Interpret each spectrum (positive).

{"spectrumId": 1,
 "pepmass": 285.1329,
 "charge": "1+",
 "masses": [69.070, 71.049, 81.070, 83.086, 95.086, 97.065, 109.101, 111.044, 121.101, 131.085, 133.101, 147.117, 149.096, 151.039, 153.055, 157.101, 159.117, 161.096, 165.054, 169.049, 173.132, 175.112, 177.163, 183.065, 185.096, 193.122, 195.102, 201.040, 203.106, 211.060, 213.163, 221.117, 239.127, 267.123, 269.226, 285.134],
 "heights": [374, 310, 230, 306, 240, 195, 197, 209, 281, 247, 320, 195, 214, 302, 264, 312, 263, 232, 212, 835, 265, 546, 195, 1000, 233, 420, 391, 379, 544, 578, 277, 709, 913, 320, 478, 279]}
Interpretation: Ion C14H21O6+, likely [M+H]+ of C14H20O6; structure open. Retention time: 87 s.
Fragment ions: 69.070: C5H9+; 71.049: C4H7O+; 81.070: C6H9+; 83.086: C6H11+; 95.086: C7H11+; 97.065: C6H9O+; 109.101: C8H13+; 111.044: C6H7O2+; 121.101: C9H13+; 131.085: C10H11+; 133.101: C10H13+; 147.117: C11H15+; 149.096: C10H13O+; 151.039: C8H7O3+; 153.055: C8H9O3+; 157.101: C12H13+; 159.117: C12H15+; 161.096: C11H13O+; 165.054: C9H9O3+; 169.049: C8H9O4+; 173.132: C13H17+; 175.112: C12H15O+; 183.065: C9H11O4+; 185.096: C13H13O+; 193.122: C12H17O2+ (loss of C2H4O4); 195.102: C11H15O3+ (loss of C3H6O3); 201.040: C8H9O6+ (loss of C6H12); 203.106: C13H15O2+ (loss of CH6O4); 211.060: C10H11O5+ (loss of C4H10O); 221.117: C13H17O3+ (loss of CH2O2 + H2O); 239.127: C13H19O4+ (loss of CH2O2); 267.123: C14H19O5+ (loss of H2O); 285.134: C14H21O6+ (precursor)

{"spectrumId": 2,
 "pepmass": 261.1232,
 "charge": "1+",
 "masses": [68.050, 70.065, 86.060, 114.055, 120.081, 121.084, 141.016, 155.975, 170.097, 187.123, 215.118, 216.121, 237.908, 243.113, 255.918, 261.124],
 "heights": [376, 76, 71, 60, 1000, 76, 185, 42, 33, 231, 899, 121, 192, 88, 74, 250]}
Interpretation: Ion C14H17N2O3+, likely [M+H]+ of C14H16N2O3; structure open. Retention time: 103 s.
Fragment ions: 68.050: C4H6N+; 70.065: C4H8N+; 86.060: C4H8NO+; 114.055: C5H8NO2+; 120.081: C8H10N+; 187.123: C12H15N2+ (loss of C2H2O3); 215.118: C13H15N2O+ (loss of CH2O2); 243.113: C14H15N2O2+ (loss of H2O); 261.124: C14H17N2O3+ (precursor)
Chance of each structure for C14H16N2O3 [M+H]+: cyclo(-L-Phe-D-6-Hyp), O=C1C(Cc2ccccc2)N=C(O)C2(O)CCCN12 0.16; cyclo(Phe-4-Hyp), O=C1C(Cc2ccccc2)N=C(O)C2CC(O)CN12 0.06; O=C(O)C(Cc1ccccc1)NC(=O)C1CC=CN1 (in silico) 0.05; 3S-hydroxylcyclo(S-Pro-S-Phe), O=C1NC(Cc2ccccc2)C(=O)N2C(O)CCC12 0.05; not listed 0.68

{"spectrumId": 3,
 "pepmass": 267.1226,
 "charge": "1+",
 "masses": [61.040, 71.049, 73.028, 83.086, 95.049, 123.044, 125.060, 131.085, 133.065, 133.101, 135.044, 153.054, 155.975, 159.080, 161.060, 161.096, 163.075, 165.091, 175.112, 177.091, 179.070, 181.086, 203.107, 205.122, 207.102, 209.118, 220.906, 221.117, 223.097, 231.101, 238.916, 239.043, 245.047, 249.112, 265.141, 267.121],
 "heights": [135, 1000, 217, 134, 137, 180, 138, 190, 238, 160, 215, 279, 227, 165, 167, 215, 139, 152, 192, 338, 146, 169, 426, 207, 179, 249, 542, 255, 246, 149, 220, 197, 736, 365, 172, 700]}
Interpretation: Ion formula C14H19O5+; adduct and structure open. Retention time: 111 s.
Fragment ions: 71.049: C4H7O+; 73.028: C3H5O2+; 83.086: C6H11+; 95.049: C6H7O+; 123.044: C7H7O2+; 125.060: C7H9O2+; 131.085: C10H11+; 133.065: C9H9O+; 133.101: C10H13+; 135.044: C8H7O2+; 153.054: C8H9O3+; 159.080: C11H11O+; 161.060: C10H9O2+; 161.096: C11H13O+; 163.075: C10H11O2+; 165.091: C10H13O2+; 175.112: C12H15O+ (loss of C2H4O4); 177.091: C11H13O2+ (loss of C3H6O3); 179.070: C10H11O3+ (loss of C4H8O2); 181.086: C10H13O3+ (loss of C4H6O2); 203.107: C13H15O2+ (loss of CH2O2 + H2O); 205.122: C13H17O2+ (loss of CH2O3); 207.102: C12H15O3+ (loss of C2H4O2); 209.118: C12H17O3+ (loss of C2H2O2); 221.117: C13H17O3+ (loss of CH2O2); 223.097: C12H15O4+ (loss of C2H4O); 231.101: C14H15O3+ (loss of 2 H2O); 249.112: C14H17O4+ (loss of H2O); 267.121: C14H19O5+ (precursor)

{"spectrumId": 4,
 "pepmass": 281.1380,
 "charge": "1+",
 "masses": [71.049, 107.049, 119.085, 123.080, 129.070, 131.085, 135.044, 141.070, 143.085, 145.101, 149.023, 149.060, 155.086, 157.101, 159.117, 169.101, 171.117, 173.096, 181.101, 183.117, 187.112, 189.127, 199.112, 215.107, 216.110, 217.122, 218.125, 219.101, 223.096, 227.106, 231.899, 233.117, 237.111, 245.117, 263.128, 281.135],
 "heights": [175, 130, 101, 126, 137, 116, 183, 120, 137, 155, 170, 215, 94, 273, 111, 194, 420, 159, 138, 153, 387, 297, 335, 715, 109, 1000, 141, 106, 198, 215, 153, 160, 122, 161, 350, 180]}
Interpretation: Ion C15H21O5+, likely [M+H]+ of C15H20O5; structure open. Retention time: 121 s.
Fragment ions: 71.049: C4H7O+; 107.049: C7H7O+; 119.085: C9H11+; 123.080: C8H11O+; 129.070: C10H9+; 131.085: C10H11+; 135.044: C8H7O2+; 141.070: C11H9+; 143.085: C11H11+; 145.101: C11H13+; 149.023: C8H5O3+; 149.060: C9H9O2+; 155.086: C12H11+; 157.101: C12H13+; 159.117: C12H15+; 169.101: C13H13+; 171.117: C13H15+; 173.096: C12H13O+; 181.101: C14H13+; 183.117: C14H15+ (loss of CH6O5); 187.112: C13H15O+ (loss of C2H6O4); 189.127: C13H17O+ (loss of C2H4O4); 199.112: C14H15O+ (loss of CH6O4); 215.107: C14H15O2+ (loss of CH6O3); 217.122: C14H17O2+ (loss of CH2O2 + H2O); 219.101: C13H15O3+ (loss of C2H6O2); 223.096: C12H15O4+ (loss of C3H6O); 227.106: C15H15O2+ (loss of 3 H2O); 233.117: C14H17O3+ (loss of CH4O2); 237.111: C13H17O4+ (loss of C2H4O); 245.117: C15H17O3+ (loss of 2 H2O); 263.128: C15H19O4+ (loss of H2O); 281.135: C15H21O5+ (precursor)

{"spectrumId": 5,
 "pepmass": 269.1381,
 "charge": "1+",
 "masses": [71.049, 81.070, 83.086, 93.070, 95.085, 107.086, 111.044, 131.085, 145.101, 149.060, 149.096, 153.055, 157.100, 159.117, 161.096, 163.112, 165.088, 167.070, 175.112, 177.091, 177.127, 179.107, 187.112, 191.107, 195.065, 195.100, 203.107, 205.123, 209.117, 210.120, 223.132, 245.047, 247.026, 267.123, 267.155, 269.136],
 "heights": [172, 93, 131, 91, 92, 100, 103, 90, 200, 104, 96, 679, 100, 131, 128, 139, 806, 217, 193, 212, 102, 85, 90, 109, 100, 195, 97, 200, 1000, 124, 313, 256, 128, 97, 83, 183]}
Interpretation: Ion C14H21O5+, likely [M+H]+ of C14H20O5; structure open. Retention time: 124 s.
Fragment ions: 71.049: C4H7O+; 81.070: C6H9+; 83.086: C6H11+; 93.070: C7H9+; 95.085: C7H11+; 107.086: C8H11+; 111.044: C6H7O2+; 131.085: C10H11+; 145.101: C11H13+; 149.060: C9H9O2+; 149.096: C10H13O+; 153.055: C8H9O3+; 157.100: C12H13+; 159.117: C12H15+; 161.096: C11H13O+; 163.112: C11H15O+; 167.070: C9H11O3+; 175.112: C12H15O+ (loss of C2H6O4); 177.091: C11H13O2+ (loss of C3H8O3); 177.127: C12H17O+ (loss of C2H4O4); 179.107: C11H15O2+ (loss of C3H6O3); 187.112: C13H15O+ (loss of CH6O4); 191.107: C12H15O2+ (loss of C2H6O3); 195.065: C10H11O4+ (loss of C4H10O); 203.107: C13H15O2+ (loss of CH6O3); 205.123: C13H17O2+ (loss of CH2O2 + H2O); 209.117: C12H17O3+ (loss of C2H4O2); 223.132: C13H19O3+ (loss of CH2O2); 269.136: C14H21O5+ (precursor)

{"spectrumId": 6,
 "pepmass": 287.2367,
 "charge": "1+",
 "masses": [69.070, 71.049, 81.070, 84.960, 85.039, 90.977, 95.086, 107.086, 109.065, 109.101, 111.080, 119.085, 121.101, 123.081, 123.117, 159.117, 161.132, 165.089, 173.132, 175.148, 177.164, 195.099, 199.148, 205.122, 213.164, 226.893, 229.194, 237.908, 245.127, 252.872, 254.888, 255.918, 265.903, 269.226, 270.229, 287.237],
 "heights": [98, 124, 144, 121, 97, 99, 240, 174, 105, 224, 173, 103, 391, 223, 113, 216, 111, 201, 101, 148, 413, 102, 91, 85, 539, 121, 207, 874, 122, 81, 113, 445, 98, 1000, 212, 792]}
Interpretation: Ion formula C20H31O+; adduct and structure open. Retention time: 124 s.
Fragment ions: 69.070: C5H9+; 71.049: C4H7O+; 81.070: C6H9+; 95.086: C7H11+; 107.086: C8H11+; 109.065: C7H9O+; 109.101: C8H13+; 111.080: C7H11O+; 119.085: C9H11+; 121.101: C9H13+; 123.081: C8H11O+; 123.117: C9H15+; 159.117: C12H15+; 161.132: C12H17+; 173.132: C13H17+; 175.148: C13H19+; 177.164: C13H21+; 199.148: C15H19+ (loss of C5H12O); 213.164: C16H21+ (loss of C4H10O); 229.194: C17H25+ (loss of C3H6O); 269.226: C20H29+ (loss of H2O); 287.237: C20H31O+ (precursor)

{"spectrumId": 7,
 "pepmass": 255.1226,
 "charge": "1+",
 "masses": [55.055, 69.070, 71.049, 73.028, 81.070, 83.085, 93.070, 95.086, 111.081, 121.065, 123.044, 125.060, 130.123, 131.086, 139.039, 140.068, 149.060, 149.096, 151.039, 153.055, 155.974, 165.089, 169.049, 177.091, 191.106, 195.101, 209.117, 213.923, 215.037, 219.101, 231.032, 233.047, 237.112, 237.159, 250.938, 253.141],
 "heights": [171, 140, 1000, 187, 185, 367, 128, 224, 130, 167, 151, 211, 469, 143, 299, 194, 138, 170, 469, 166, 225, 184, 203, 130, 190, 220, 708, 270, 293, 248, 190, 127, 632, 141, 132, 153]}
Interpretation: Ion C13H19O5+, likely [M+H]+ of C13H18O5; structure open. Retention time: 126 s.
Fragment ions: 55.055: C4H7+; 69.070: C5H9+; 71.049: C4H7O+; 73.028: C3H5O2+; 81.070: C6H9+; 83.085: C6H11+; 93.070: C7H9+; 95.086: C7H11+; 111.081: C7H11O+; 121.065: C8H9O+; 123.044: C7H7O2+; 125.060: C7H9O2+; 131.086: C10H11+; 139.039: C7H7O3+; 149.060: C9H9O2+; 149.096: C10H13O+; 151.039: C8H7O3+; 153.055: C8H9O3+; 169.049: C8H9O4+ (loss of C5H10O); 177.091: C11H13O2+ (loss of C2H6O3); 191.106: C12H15O2+ (loss of CH2O2 + H2O); 195.101: C11H15O3+ (loss of C2H4O2); 209.117: C12H17O3+ (loss of CH2O2); 219.101: C13H15O3+ (loss of 2 H2O); 237.112: C13H17O4+ (loss of H2O)

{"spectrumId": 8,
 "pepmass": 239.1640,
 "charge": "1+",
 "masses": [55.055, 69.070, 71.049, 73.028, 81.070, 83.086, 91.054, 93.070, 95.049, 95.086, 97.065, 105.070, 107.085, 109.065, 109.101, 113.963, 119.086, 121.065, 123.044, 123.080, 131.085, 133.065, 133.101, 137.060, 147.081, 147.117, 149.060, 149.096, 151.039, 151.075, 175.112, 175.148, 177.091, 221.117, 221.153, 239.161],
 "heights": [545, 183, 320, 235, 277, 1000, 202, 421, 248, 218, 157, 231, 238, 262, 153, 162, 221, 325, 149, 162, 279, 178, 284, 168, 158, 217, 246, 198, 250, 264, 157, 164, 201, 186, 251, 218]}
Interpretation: Ion formula C14H23O3+; adduct and structure open. Retention time: 129 s.
Fragment ions: 55.055: C4H7+; 69.070: C5H9+; 71.049: C4H7O+; 73.028: C3H5O2+; 81.070: C6H9+; 83.086: C6H11+; 91.054: C7H7+; 93.070: C7H9+; 95.049: C6H7O+; 95.086: C7H11+; 97.065: C6H9O+; 105.070: C8H9+; 107.085: C8H11+; 109.065: C7H9O+; 109.101: C8H13+; 119.086: C9H11+; 121.065: C8H9O+; 123.044: C7H7O2+; 123.080: C8H11O+; 131.085: C10H11+; 133.101: C10H13+; 137.060: C8H9O2+; 147.117: C11H15+ (loss of C3H8O3); 149.096: C10H13O+ (loss of C4H10O2); 151.075: C9H11O2+ (loss of C5H12O); 175.112: C12H15O+ (loss of C2H8O2); 175.148: C13H19+ (loss of CH2O2 + H2O); 177.091: C11H13O2+ (loss of C3H10O)

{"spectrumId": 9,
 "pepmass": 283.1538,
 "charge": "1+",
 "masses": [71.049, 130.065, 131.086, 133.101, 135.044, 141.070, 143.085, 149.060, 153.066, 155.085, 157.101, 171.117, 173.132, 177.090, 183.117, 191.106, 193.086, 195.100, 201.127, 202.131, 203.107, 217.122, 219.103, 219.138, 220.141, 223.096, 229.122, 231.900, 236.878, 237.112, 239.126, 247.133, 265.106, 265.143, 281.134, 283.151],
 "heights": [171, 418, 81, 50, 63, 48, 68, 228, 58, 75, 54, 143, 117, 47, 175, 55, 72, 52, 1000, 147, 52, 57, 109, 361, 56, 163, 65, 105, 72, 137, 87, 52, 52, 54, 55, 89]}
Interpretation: Ion C15H23O5+, likely [M+H]+ of C15H22O5; structure open. Retention time: 134 s.
Fragment ions: 71.049: C4H7O+; 131.086: C10H11+; 133.101: C10H13+; 135.044: C8H7O2+; 141.070: C11H9+; 143.085: C11H11+; 149.060: C9H9O2+; 155.085: C12H11+; 157.101: C12H13+; 171.117: C13H15+; 173.132: C13H17+; 177.090: C11H13O2+; 183.117: C14H15+; 191.106: C12H15O2+ (loss of C3H8O3); 193.086: C11H13O3+ (loss of C4H10O2); 201.127: C14H17O+ (loss of CH6O4); 203.107: C13H15O2+ (loss of C2H8O3); 217.122: C14H17O2+ (loss of CH6O3); 219.138: C14H19O2+ (loss of CH2O2 + H2O); 223.096: C12H15O4+ (loss of C3H8O); 229.122: C15H17O2+ (loss of 3 H2O); 237.112: C13H17O4+ (loss of C2H6O); 247.133: C15H19O3+ (loss of 2 H2O); 265.143: C15H21O4+ (loss of H2O); 283.151: C15H23O5+ (precursor)
Chance of each structure for C15H22O5 [M+H]+: CC(C)(O)C1=CCC23COC(C2)C(O)(C(=O)O)CCC13 0.06; Penigrisacid D, C=C(C)C1(O)CCC23COC(C2)C(O)(C(=O)O)CCC31 0.04; not listed 0.90

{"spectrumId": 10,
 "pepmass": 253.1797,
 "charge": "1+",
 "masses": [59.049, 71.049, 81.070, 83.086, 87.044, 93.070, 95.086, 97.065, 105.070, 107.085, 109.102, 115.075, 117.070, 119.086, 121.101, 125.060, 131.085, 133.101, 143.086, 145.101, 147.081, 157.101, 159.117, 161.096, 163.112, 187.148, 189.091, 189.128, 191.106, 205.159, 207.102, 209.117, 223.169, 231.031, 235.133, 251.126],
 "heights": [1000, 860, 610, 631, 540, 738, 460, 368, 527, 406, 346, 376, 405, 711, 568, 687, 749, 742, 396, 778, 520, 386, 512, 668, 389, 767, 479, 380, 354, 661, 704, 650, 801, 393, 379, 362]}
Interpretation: Ion C15H25O3+, likely [M+H]+ of C15H24O3; structure open. Retention time: 142 s.
Fragment ions: 59.049: C3H7O+; 71.049: C4H7O+; 81.070: C6H9+; 83.086: C6H11+; 87.044: C4H7O2+; 93.070: C7H9+; 95.086: C7H11+; 97.065: C6H9O+; 105.070: C8H9+; 107.085: C8H11+; 109.102: C8H13+; 115.075: C6H11O2+; 117.070: C9H9+; 119.086: C9H11+; 121.101: C9H13+; 125.060: C7H9O2+; 131.085: C10H11+; 133.101: C10H13+; 157.101: C12H13+ (loss of C3H12O3); 159.117: C12H15+ (loss of C3H10O3); 163.112: C11H15O+ (loss of C4H10O2); 187.148: C14H19+ (loss of CH6O3); 189.128: C13H17O+ (loss of C2H8O2); 191.106: C12H15O2+ (loss of C3H10O); 205.159: C14H21O+ (loss of CH4O2); 209.117: C12H17O3+ (loss of C3H8); 223.169: C14H23O2+ (loss of CH2O)

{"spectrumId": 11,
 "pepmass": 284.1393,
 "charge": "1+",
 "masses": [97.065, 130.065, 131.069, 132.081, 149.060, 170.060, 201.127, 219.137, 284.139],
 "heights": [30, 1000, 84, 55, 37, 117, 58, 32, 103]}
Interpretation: [M+H]+ of C16H17N3O2. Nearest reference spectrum cyclo(L-Trp-L-Pro), O=C1NC(Cc2c[nH]c3ccccc23)C(=O)N2CCCC12; the fit is partial, so an isomer is as likely. Retention time: 146 s.
Fragment ions: 130.065: C9H8N+; 132.081: C9H10N+; 170.060: C11H8NO+; 284.139: C16H18N3O2+ (precursor)

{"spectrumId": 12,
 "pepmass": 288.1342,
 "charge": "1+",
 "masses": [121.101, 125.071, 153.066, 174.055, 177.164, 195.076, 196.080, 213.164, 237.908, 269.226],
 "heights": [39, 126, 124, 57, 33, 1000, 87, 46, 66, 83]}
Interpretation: Ion formula C15H18N3O3+; adduct and structure open. Retention time: 147 s.
Fragment ions: 125.071: C6H9N2O+; 153.066: C7H9N2O2+; 174.055: C10H8NO2+; 195.076: C9H11N2O3+ (loss of C6H7N)

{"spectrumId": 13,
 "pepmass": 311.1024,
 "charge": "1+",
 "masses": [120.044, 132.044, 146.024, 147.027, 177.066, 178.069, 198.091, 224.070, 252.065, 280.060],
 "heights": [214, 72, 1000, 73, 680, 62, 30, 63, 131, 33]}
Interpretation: Putatively Cyclopenol (C17H14N2O4, [M+H]+): CN1C(=O)c2ccccc2NC(=O)C12OC2c1cccc(O)c1. Retention time: 149 s.
Fragment ions: 120.044: C7H6NO+; 132.044: C8H6NO+; 177.066: C9H9N2O2+; 198.091: C13H12NO+; 224.070: C14H10NO2+ (loss of C3H5NO2); 252.065: C15H10NO3+ (loss of C2H5NO); 280.060: C16H10NO4+ (loss of CH5N)

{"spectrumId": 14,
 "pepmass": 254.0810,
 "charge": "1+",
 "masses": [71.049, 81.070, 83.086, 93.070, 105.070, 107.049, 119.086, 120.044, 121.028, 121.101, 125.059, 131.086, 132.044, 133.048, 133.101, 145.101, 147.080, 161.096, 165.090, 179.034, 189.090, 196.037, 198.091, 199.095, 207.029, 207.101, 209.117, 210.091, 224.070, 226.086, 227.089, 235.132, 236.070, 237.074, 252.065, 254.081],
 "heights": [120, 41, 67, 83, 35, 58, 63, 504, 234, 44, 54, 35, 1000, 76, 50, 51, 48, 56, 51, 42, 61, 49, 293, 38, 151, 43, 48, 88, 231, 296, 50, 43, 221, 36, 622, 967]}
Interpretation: Ion formula C15H12NO3+; adduct and structure open. Retention time: 154 s.
Fragment ions: 107.049: C7H7O+; 120.044: C7H6NO+; 121.028: C7H5O2+; 132.044: C8H6NO+; 198.091: C13H12NO+ (loss of C2O2); 210.091: C14H12NO+ (loss of CO2); 224.070: C14H10NO2+ (loss of CH2O); 226.086: C14H12NO2+ (loss of CO); 236.070: C15H10NO2+ (loss of H2O); 254.081: C15H12NO3+ (precursor)

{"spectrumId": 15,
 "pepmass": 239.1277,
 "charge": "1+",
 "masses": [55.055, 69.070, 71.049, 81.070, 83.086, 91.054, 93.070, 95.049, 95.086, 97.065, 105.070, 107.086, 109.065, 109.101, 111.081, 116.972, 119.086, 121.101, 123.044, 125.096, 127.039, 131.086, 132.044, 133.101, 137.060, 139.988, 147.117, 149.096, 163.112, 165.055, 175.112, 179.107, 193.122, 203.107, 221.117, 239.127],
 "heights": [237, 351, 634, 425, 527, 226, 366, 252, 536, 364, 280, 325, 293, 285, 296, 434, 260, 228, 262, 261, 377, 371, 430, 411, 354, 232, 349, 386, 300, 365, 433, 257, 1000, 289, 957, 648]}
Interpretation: Ion C13H19O4+, likely [M+H]+ of C13H18O4; structure open. Retention time: 159 s.
Fragment ions: 55.055: C4H7+; 69.070: C5H9+; 71.049: C4H7O+; 81.070: C6H9+; 83.086: C6H11+; 91.054: C7H7+; 93.070: C7H9+; 95.049: C6H7O+; 95.086: C7H11+; 97.065: C6H9O+; 105.070: C8H9+; 107.086: C8H11+; 109.065: C7H9O+; 109.101: C8H13+; 111.081: C7H11O+; 119.086: C9H11+; 121.101: C9H13+; 123.044: C7H7O2+; 125.096: C8H13O+; 127.039: C6H7O3+; 131.086: C10H11+; 133.101: C10H13+; 137.060: C8H9O2+; 147.117: C11H15+ (loss of C2H4O4); 149.096: C10H13O+ (loss of C3H6O3); 163.112: C11H15O+ (loss of C2H4O3); 165.055: C9H9O3+ (loss of C4H10O); 175.112: C12H15O+ (loss of CH2O2 + H2O); 179.107: C11H15O2+ (loss of C2H4O2); 193.122: C12H17O2+ (loss of CH2O2); 203.107: C13H15O2+ (loss of 2 H2O); 221.117: C13H17O3+ (loss of H2O); 239.127: C13H19O4+ (precursor)

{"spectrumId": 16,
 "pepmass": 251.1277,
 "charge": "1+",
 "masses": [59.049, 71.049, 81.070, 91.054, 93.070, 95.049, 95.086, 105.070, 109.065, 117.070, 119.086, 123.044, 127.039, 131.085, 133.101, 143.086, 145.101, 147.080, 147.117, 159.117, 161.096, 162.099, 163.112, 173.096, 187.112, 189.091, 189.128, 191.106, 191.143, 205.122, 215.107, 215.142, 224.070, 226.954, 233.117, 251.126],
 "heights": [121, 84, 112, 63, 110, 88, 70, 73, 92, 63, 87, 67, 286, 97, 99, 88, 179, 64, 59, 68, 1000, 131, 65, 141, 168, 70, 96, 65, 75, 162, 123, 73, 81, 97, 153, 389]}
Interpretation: Ion C14H19O4+, likely [M+H]+ of C14H18O4; structure open. Retention time: 159 s.
Fragment ions: 59.049: C3H7O+; 71.049: C4H7O+; 81.070: C6H9+; 91.054: C7H7+; 93.070: C7H9+; 95.049: C6H7O+; 95.086: C7H11+; 105.070: C8H9+; 109.065: C7H9O+; 117.070: C9H9+; 119.086: C9H11+; 123.044: C7H7O2+; 127.039: C6H7O3+; 131.085: C10H11+; 133.101: C10H13+; 143.086: C11H11+; 145.101: C11H13+; 147.080: C10H11O+; 147.117: C11H15+; 159.117: C12H15+ (loss of C2H4O4); 161.096: C11H13O+ (loss of C3H6O3); 163.112: C11H15O+ (loss of C3H4O3); 173.096: C12H13O+ (loss of C2H6O3); 187.112: C13H15O+ (loss of CH2O2 + H2O); 189.091: C12H13O2+ (loss of C2H6O2); 189.128: C13H17O+ (loss of CH2O3); 191.106: C12H15O2+ (loss of C2H4O2); 205.122: C13H17O2+ (loss of CH2O2); 215.107: C14H15O2+ (loss of 2 H2O); 233.117: C14H17O3+ (loss of H2O); 251.126: C14H19O4+ (precursor)

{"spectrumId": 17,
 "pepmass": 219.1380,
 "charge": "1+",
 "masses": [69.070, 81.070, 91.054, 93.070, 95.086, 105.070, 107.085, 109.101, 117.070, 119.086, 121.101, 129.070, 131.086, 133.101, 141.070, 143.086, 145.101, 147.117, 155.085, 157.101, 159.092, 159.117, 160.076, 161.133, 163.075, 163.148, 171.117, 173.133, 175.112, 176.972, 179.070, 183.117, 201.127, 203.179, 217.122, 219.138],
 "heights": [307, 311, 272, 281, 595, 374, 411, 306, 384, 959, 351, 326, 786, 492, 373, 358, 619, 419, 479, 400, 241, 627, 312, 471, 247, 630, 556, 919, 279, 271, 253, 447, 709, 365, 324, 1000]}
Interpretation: Ion formula C14H19O2+; adduct and structure open. Retention time: 169 s.
Fragment ions: 69.070: C5H9+; 81.070: C6H9+; 91.054: C7H7+; 93.070: C7H9+; 95.086: C7H11+; 105.070: C8H9+; 107.085: C8H11+; 109.101: C8H13+; 117.070: C9H9+; 119.086: C9H11+; 121.101: C9H13+ (loss of C5H6O2); 129.070: C10H9+ (loss of C4H10O2); 131.086: C10H11+ (loss of C4H8O2); 133.101: C10H13+ (loss of C4H6O2); 141.070: C11H9+ (loss of C3H10O2); 143.086: C11H11+ (loss of C3H8O2); 145.101: C11H13+ (loss of C3H6O2); 147.117: C11H15+ (loss of C3H4O2); 155.085: C12H11+ (loss of C2H8O2); 157.101: C12H13+ (loss of C2H6O2); 159.117: C12H15+ (loss of C2H4O2); 161.133: C12H17+ (loss of C2H2O2); 163.075: C10H11O2+ (loss of C4H8); 163.148: C12H19+ (loss of C2O2); 171.117: C13H15+ (loss of CH4O2); 173.133: C13H17+ (loss of CH2O2); 175.112: C12H15O+ (loss of C2H4O); 183.117: C14H15+ (loss of 2 H2O); 201.127: C14H17O+ (loss of H2O); 219.138: C14H19O2+ (precursor)

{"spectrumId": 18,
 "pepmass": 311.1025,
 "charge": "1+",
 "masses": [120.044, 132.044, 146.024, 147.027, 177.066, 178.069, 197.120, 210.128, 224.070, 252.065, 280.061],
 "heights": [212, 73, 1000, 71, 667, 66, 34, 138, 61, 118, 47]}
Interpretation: [M+H]+ of Cyclopenol (C17H14N2O4); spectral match. CN1C(=O)c2ccccc2NC(=O)C12OC2c1cccc(O)c1. Retention time: 174 s.
Fragment ions: 120.044: C7H6NO+; 132.044: C8H6NO+; 177.066: C9H9N2O2+; 224.070: C14H10NO2+ (loss of C3H5NO2); 252.065: C15H10NO3+ (loss of C2H5NO); 280.061: C16H10NO4+ (loss of CH5N)

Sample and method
The study covers: Alternaria sp. CIGOM4, Penicillium echinulatum CONTIG4, Biatriospora sp. CIGOM2, Penicillium sp. CIGOM10
MS platform: Q Exactive Plus
Material: rice culture organic extract
Project: CIGOM SELECTED 15 g 20210726 MASSIVE
